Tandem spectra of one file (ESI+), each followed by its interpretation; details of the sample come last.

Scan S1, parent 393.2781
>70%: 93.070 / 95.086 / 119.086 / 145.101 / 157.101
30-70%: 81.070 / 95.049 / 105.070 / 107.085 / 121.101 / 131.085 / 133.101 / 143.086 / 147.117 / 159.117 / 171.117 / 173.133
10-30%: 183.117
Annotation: Likely formula C27H36O2 ([M+H]+, ion C27H37O2+). Class: Prenol lipids. Estimated probability 0.75. Observed at 375 s.
Possible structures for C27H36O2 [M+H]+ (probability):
0.37 3-hydroxy-10'-apo-alpha-carotenal, CC(C=CC=O)=CC=CC=C(C)C=CC=C(C)C=CC1C(C)=CC(O)CC1(C)C
0.63 something else

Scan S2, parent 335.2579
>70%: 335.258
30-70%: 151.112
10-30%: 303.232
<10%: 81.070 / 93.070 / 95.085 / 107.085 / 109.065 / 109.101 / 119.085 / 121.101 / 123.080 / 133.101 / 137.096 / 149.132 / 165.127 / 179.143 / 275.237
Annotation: Composition C21H35O3+; not identified further. Estimated probability 1.00. Observed at 377 s.

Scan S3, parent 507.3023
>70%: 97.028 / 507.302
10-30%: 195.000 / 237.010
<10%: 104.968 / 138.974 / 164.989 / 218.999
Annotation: No annotation. Observed at 379 s.

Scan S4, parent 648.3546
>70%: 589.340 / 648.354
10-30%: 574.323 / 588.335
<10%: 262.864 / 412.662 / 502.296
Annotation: No confident match or formula. Observed at 383 s.

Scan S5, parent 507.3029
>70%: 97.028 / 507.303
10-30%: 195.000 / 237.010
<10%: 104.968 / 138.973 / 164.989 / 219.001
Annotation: Unknown. Observed at 385 s.

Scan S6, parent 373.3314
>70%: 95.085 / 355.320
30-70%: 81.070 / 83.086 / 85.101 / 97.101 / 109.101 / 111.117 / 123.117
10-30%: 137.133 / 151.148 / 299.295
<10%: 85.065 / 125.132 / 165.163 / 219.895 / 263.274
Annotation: [M+H]+ of MG 19:0, C22H44O4. Estimated probability 0.97. Observed at 386 s.

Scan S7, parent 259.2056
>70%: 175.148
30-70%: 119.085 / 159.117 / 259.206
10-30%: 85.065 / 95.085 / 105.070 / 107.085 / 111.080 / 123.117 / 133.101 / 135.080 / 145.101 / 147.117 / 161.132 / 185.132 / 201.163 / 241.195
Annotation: Composition C18H27O+; not identified further. Class: Prenol lipids. Possibly formed in the source. Estimated probability 1.00. Observed at 388 s.

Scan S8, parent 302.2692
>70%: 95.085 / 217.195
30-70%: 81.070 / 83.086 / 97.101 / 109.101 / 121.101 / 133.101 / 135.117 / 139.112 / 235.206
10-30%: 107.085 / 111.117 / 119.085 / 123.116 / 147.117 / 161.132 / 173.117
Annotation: Likely formula C17H32O3 ([M+NH4]+, ion C17H36NO3+). Estimated probability 0.94. Observed at 391 s.

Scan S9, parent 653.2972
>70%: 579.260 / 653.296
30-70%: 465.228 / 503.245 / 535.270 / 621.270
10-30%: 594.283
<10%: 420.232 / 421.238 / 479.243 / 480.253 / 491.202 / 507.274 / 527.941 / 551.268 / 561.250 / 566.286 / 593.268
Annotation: Likely formula C37H40N4O7 ([M+H]+, ion C37H41N4O7+). Class: Tetrapyrroles and derivatives. Estimated probability 0.96. Observed at 394 s.
Possible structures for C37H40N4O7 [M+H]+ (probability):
0.16 C=Cc1c(C)c2cc3nc(c4c5nc(cc6[nH]c(cc1[nH]2)c(C)c6CC)C(C)=C5C(=O)OC4(OC)C(=O)OC)C(CCC(=O)OC)C3C
0.16 C=Cc1c2[nH]c(c1C)C=C1N=C(C(=C(O)C(=O)OC)C3=NC(=CC4=NC(=C2)C(C)=C4CC)C(C)=C3C(=O)OC)C(CCC(=O)OC)C1C
0.03 CCC1=C(C=O)c2cc3[nH]c(cc4nc(c5c6[nH]c(cc1n2)c(C)c6C(=O)C5(OC)C(=O)OC)C(CCC(=O)OC)C4C)c(C)c3CC (in silico)
0.65 something else

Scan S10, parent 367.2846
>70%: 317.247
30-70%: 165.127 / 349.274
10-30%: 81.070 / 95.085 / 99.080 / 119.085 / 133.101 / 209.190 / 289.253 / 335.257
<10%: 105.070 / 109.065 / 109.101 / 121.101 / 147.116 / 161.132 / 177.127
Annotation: Composition C22H39O4+; not identified further. Estimated probability 0.99. Observed at 403 s.

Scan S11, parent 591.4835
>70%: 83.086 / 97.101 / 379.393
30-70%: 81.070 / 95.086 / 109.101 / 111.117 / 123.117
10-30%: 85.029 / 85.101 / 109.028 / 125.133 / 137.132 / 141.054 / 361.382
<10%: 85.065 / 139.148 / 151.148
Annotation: Likely formula C33H66O8 ([M+H]+, ion C33H67O8+). Estimated probability 0.96. Observed at 407 s.

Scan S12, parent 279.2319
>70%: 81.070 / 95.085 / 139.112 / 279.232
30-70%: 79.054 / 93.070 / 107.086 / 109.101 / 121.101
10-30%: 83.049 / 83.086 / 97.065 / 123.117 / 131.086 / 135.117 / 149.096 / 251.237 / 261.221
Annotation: Composition C18H31O2+; not identified further. Class: Fatty Acyls. Estimated probability 1.00. Observed at 414 s.

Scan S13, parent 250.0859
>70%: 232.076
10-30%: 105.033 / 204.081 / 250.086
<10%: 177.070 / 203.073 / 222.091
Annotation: Composition C16H12NO2+; not identified further. Estimated probability 1.00. Observed at 417 s.

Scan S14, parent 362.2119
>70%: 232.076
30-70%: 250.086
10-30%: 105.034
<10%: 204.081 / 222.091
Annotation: Putatively Octocrylene (C24H27NO2, [M+H]+): CCCCC(CC)COC(=O)C(C#N)=C(c1ccccc1)c1ccccc1. Compound class: Benzenoids / Benzene and substituted derivatives. Observed at 419 s.

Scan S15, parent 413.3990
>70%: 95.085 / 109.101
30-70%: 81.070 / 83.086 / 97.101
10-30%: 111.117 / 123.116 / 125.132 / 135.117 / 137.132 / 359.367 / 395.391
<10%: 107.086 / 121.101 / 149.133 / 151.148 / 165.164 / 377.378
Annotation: Likely formula C26H52O3 ([M+H]+, ion C26H53O3+). Estimated probability 0.86. Observed at 419 s.

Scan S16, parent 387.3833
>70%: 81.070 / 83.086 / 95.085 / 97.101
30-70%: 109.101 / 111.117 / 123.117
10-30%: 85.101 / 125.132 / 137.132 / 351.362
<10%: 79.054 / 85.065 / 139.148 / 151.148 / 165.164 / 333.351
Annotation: Likely formula C24H50O3 ([M+H]+, ion C24H51O3+). Class: Fatty Acyls. Estimated probability 0.99. Observed at 420 s.
Possible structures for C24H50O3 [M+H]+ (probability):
0.07 tetracosane-1,6,24-triol, OCCCCCCCCCCCCCCCCCCC(O)CCCCCO
0.03 OCCCCCCCCCCCCCCCCCCCCCCC(O)CO (in silico)
0.90 something else

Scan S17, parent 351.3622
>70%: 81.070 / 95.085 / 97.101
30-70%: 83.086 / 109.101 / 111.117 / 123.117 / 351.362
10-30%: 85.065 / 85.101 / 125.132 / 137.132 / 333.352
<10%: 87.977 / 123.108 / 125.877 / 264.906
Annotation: Composition C24H47O+; not identified further. Estimated probability 0.97. May be an in-source fragment of S16. Observed at 422 s.

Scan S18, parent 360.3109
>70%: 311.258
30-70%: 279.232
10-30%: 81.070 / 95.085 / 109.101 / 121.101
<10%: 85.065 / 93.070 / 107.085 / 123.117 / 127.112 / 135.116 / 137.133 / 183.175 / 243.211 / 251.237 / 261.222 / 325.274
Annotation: Likely formula C20H38O4 ([M+NH4]+, ion C20H42NO4+). Estimated probability 0.99. Observed at 423 s.

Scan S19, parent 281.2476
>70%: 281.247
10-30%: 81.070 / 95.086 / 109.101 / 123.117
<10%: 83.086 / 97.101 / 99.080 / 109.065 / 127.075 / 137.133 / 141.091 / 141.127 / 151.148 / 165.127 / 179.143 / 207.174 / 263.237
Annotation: Composition C18H33O2+; not identified further. Estimated probability 0.99. Observed at 425 s.

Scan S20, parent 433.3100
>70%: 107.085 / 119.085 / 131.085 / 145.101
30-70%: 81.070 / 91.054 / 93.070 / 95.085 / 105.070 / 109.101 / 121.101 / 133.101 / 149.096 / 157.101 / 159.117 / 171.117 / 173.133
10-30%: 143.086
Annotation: Composition C30H41O2+; not identified further. Estimated probability 0.99. Observed at 436 s.

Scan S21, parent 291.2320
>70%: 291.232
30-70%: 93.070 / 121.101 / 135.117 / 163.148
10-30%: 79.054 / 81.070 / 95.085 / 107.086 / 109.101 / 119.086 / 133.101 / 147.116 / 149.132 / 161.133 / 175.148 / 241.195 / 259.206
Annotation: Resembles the [M+H-H2O]+ spectrum of FA 18:3;O (m/z 277.2162); the precursor differs by +CH2. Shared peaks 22, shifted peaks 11. That gives C19H31O2+. Suggests one more CH2 (methylated form or homolog). Treat the relationship as a lead only. Observed at 440 s.

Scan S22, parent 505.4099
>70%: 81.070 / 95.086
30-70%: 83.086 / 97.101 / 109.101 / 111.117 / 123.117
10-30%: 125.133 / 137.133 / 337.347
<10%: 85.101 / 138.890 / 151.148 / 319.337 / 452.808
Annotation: Formula only (level 4): C28H56O7, [M+H]+. Observed at 445 s.

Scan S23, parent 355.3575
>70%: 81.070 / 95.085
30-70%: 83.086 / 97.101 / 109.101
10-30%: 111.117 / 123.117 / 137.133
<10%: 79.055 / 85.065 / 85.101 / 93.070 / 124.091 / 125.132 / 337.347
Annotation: Composition C23H47O2+; not identified further. Estimated probability 0.91. Observed at 445 s.

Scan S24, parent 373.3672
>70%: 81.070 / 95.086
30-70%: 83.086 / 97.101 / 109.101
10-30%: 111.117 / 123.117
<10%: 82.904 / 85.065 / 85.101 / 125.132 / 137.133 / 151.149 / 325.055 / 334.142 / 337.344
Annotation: Likely formula C23H48O3 ([M+H]+, ion C23H49O3+). Estimated probability 0.99. Observed at 446 s.

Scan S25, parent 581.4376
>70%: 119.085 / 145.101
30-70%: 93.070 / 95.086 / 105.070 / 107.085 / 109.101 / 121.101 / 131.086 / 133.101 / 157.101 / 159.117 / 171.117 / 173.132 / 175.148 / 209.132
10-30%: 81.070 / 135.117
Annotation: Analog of Zeaxanthin (CC(C=CC=C(C)C=CC1=C(C)CC(O)CC1(C)C)=CC=CC=C(C)C=CC=C(C)C=CC1=C(C)CC(O)CC1(C)C); mass difference +12.0000, +C. (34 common, 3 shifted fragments) Formula C41H56O2, [M+H]+. Treat the relationship as a lead only. Observed at 457 s.

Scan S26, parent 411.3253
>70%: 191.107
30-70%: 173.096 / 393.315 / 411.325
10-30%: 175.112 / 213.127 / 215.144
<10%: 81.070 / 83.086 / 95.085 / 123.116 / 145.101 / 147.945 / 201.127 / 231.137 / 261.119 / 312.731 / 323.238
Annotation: Composition C28H43O2+; not identified further. Class: Steroids and steroid derivatives. Estimated probability 1.00. Observed at 459 s.

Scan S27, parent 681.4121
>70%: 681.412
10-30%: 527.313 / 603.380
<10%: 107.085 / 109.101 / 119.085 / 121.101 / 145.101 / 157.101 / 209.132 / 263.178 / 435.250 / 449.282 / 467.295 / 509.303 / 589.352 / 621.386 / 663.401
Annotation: Likely formula C42H58O6 ([M+Na]+, ion C42H58NaO6+). Class: Prenol lipids. Estimated probability 0.98. Observed at 461 s.
Possible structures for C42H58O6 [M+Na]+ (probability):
0.30 Fucoxanthin, CC(=O)OC1CC(C)(C)C(=C=CC(C)=CC=CC(C)=CC=CC=C(C)C=CC=C(C)C(=O)CC23OC2(C)CC(O)CC3(C)C)C(C)(O)C1
0.70 something else

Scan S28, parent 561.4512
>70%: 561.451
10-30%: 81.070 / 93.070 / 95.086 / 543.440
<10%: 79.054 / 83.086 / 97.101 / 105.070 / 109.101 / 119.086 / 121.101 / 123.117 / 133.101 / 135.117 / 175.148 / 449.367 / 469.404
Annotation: Level 4: C35H61O5+. Observed at 464 s.

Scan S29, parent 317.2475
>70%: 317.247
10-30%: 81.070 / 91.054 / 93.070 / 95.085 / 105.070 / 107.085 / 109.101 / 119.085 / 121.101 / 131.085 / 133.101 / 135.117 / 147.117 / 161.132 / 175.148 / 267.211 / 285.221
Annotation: Composition C21H33O2+; not identified further. Estimated probability 1.00. Observed at 469 s.

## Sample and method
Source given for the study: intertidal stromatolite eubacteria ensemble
Mass spectrometer: Q Exactive
Preparation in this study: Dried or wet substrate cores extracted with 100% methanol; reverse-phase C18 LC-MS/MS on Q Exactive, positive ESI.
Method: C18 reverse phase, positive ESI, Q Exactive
Material: stromatolite substrate core
Extract: methanol (100%)
Core depth: top
Study: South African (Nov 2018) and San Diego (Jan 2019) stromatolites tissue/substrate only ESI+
